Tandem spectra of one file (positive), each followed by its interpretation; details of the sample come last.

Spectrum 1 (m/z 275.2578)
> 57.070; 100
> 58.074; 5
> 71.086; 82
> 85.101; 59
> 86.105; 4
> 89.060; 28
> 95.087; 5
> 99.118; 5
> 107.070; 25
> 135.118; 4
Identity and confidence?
Likely formula C16H34O3 ([M+H]+, ion C16H35O3+). Confidence 0.99. tR 5.5 min.
Possible structures for C16H34O3 [M+H]+ (probability): 0.30 2-(2-dodecoxyethoxy)ethanol, CCCCCCCCCCCCOCCOCCO | 0.04 2-[2-(10-methylundecoxy)ethoxy]ethanol, CC(C)CCCCCCCCCOCCOCCO | 0.03 3-dodecoxy-2-methoxypropan-1-ol, CCCCCCCCCCCCOCC(CO)OC | 0.63 none of these
Peak formulas, by exact mass: 57.070 C4H9+ | 71.086 C5H11+ | 85.101 C6H13+ | 95.087 C7H11+ | 99.118 C7H15+ | 107.070 C4H11O3+

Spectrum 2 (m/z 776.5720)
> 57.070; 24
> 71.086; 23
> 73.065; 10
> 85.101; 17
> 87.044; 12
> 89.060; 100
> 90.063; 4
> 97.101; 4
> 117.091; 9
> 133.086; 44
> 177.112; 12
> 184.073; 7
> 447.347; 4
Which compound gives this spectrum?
Likely formula C38H78O14 ([M+NH4]+, ion C38H82NO14+). Class: Organooxygen compounds. Confidence 0.92. tR 5.5 min.
Possible structures for C38H78O14 [M+NH4]+ (probability): 0.47 CCCCCCCCCCCCOCCOCCOCCOCCOCCOCCOCCOCCOCCOCCOCCOCCOCCO | 0.53 none of these
Peak formulas, by exact mass: 57.070 C4H9+ | 71.086 C5H11+ | 73.065 C4H9O+ | 85.101 C6H13+ | 87.044 C4H7O2+ | 89.060 C4H9O2+ | 97.101 C7H13+ | 117.091 C6H13O2+ | 133.086 C6H13O3+ | 177.112 C8H17O4+

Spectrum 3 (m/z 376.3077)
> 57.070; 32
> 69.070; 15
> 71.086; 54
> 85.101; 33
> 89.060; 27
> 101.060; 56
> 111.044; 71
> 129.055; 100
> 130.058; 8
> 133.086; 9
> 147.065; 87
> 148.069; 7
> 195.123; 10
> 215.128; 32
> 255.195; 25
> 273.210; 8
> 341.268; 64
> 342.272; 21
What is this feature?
Likely formula C20H38O5 ([M+NH4]+, ion C20H42NO5+). Class: Fatty Acyls. Confidence 0.99. tR 5.6 min.
Peak formulas, by exact mass: 57.070 C4H9+ | 69.070 C5H9+ | 71.086 C5H11+ | 85.101 C6H13+ | 101.060 C5H9O2+ | 111.044 C6H7O2+ | 129.055 C6H9O3+ | 147.065 C6H11O4+ | 195.123 C8H19O5+ | 341.268 C20H37O4+ (loss of H2O + NH3)

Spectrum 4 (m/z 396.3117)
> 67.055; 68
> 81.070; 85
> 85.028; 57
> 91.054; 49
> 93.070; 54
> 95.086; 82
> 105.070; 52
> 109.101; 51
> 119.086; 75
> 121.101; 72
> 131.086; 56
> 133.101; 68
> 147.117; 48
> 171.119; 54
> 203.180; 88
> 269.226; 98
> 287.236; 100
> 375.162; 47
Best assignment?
[M+NH4]+ of MG 20:4, C23H38O4. Confidence 0.93. tR 5.6 min.
Peak formulas, by exact mass: 67.055 C5H7+ | 81.070 C6H9+ | 85.028 C4H5O2+ | 91.054 C7H7+ | 93.070 C7H9+ | 95.086 C7H11+ | 105.070 C8H9+ | 109.101 C8H13+ | 119.086 C9H11+ | 121.101 C9H13+ | 131.086 C10H11+ | 133.101 C10H13+ | 147.117 C11H15+ | 203.180 C15H23+ | 269.226 C20H29+ | 287.236 C20H31O+

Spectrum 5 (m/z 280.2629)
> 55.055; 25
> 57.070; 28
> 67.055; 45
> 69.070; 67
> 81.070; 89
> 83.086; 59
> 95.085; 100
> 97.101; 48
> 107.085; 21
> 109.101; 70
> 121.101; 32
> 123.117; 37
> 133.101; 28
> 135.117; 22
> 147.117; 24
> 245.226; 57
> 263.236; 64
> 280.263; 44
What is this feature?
Composition C18H34NO+; not identified further. Class: Fatty Acyls. Confidence 1.00. tR 5.6 min.
Peak formulas, by exact mass: 55.055 C4H7+ | 57.070 C4H9+ | 67.055 C5H7+ | 69.070 C5H9+ | 81.070 C6H9+ | 83.086 C6H11+ | 95.085 C7H11+ | 97.101 C7H13+ | 107.085 C8H11+ | 109.101 C8H13+ | 121.101 C9H13+ | 123.117 C9H15+ | 133.101 C10H13+ | 135.117 C10H15+ | 147.117 C11H15+ | 245.226 C18H29+ (loss of H2O + NH3) | 263.236 C18H31O+ (loss of NH3) | 280.263 precursor

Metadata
Sample origin: Mus musculus
Acquired on: Q-Exactive
Preparation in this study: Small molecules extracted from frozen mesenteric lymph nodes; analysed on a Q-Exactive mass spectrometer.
This injection: latitude and longitude as deposited: 32.84 N, 117.26 W; treatment: room air control; genotype: LDLR knockout; time: 8 weeks; material: mesenteric lymph node; medium: high-fat diet
Study: Mouse Mesenteric Lymph Node Metabolites
Accession: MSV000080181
